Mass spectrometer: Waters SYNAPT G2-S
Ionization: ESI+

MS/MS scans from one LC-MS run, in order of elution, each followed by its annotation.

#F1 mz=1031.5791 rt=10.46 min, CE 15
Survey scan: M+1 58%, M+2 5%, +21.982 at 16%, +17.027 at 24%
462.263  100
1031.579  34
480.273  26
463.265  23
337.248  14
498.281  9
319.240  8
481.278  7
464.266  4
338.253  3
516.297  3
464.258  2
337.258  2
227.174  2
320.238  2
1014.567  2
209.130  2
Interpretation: Composition C52H91N2O14S2+; not identified further.
Structure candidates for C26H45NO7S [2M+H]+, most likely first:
  Taurocholic acid, CC(CCC(=O)NCCS(=O)(=O)O)C1CCC2C3C(O)CC4CC(O)CCC4(C)C3CC(O)C12C: 0.30
  CC1CC(O)CC2CC(O)C3C(CC(O)C4(C)C(C(C)CCC(=O)NCCS(=O)(=O)O)CCC34)C12: 0.03
  something else: 0.67

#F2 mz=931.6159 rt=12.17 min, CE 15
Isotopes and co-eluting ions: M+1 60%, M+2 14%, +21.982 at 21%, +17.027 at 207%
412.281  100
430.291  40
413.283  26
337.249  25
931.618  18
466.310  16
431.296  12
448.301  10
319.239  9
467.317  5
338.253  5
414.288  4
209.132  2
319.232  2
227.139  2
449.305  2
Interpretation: Composition C52H87N2O12+; not identified further. Likely class: Steroids and steroid derivatives.
Structure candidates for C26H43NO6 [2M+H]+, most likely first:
  glycocholic acid, CC(CCC(=O)NCC(=O)O)C1CCC2C3C(O)CC4CC(O)CCC4(C)C3CC(O)C12C: 0.30
  something else: 0.70

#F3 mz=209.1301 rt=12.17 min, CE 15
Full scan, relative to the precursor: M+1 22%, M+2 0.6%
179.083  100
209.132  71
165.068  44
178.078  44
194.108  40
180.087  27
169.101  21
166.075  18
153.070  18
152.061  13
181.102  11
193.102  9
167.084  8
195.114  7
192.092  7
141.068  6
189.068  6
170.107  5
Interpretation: Composition C16H17+; not identified further. May be an in-source fragment.

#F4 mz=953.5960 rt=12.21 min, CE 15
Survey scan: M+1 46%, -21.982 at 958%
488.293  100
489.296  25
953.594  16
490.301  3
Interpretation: Composition C52H86N2NaO12+; not identified further. This ion alone may not settle the call.

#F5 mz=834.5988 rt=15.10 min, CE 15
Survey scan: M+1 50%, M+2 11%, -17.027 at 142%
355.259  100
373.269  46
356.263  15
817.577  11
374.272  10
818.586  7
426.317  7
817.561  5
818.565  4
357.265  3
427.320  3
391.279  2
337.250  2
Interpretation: Main product ions: 817.577 C48H81O10+, 373.269 C24H37O3+, 355.259 C24H35O2+. Composition C48H84NO10+; not identified further.

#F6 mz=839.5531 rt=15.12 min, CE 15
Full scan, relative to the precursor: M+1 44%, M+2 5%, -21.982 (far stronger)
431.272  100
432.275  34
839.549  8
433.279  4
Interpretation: Composition C48H80NaO10+; not identified further.

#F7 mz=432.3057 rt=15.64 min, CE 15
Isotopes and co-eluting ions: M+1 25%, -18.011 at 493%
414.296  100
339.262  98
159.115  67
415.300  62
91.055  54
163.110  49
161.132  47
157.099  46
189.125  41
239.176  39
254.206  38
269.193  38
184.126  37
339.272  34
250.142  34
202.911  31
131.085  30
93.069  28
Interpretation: Composition C26H42NO4+; not identified further. May be an in-source fragment.

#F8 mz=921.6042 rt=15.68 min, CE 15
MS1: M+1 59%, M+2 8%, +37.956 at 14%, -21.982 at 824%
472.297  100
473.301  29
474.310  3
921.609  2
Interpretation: Composition C52H86N2NaO10+; not identified further.

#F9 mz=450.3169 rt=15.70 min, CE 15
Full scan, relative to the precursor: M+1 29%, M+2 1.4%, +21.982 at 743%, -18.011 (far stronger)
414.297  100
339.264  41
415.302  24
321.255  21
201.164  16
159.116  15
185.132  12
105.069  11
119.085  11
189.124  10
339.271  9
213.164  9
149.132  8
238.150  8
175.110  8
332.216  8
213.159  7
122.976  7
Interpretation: Formula C26H43NO5, ion [M+H]+. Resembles Glycoursodeoxycholic acid (CC(CCC(=O)NCC(=O)O)C1CCC2C3C(O)CC4CC(O)CCC4(C)C3CCC12C) but not peak for peak; possibly an isomer. The spectrum does not separate it from glycodeoxycholic acid (CC(CCC(=O)NCC(=O)O)C1CCC2C3CCC4CC(O)CCC4(C)C3CC(O)C12C).

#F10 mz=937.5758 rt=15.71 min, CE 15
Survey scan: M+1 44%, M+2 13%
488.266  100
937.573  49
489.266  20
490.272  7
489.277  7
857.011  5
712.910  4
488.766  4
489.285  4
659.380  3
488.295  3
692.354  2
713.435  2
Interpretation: No annotation.

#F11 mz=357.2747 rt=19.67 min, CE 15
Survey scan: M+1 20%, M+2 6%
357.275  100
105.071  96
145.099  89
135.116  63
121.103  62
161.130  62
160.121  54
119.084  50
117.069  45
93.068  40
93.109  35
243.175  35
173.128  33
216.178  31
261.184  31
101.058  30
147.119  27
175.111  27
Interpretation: Composition C24H37O2+; not identified further. May be an in-source fragment.

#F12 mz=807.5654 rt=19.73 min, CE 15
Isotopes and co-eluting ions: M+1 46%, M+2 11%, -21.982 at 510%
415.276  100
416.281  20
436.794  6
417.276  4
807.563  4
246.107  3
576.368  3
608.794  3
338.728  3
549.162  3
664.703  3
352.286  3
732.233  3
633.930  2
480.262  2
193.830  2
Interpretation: Composition C48H80NaO8+; not identified further. This ion alone may not settle the call.

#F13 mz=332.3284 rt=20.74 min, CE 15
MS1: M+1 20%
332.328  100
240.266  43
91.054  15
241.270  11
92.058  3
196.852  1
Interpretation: Peaks explained: 240.266 C16H34N+, 91.054 C7H7+. Benzyl-dimethyl-tetradecylammonium, CCCCCCCCCCCCCC[N+](C)(C)Cc1ccccc1 or a close isomer (C23H42N, [M]+).
Structure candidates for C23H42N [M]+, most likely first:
  Benzyl-dimethyl-tetradecylammonium, CCCCCCCCCCCCCC[N+](C)(C)Cc1ccccc1: 0.97
  something else: 0.03
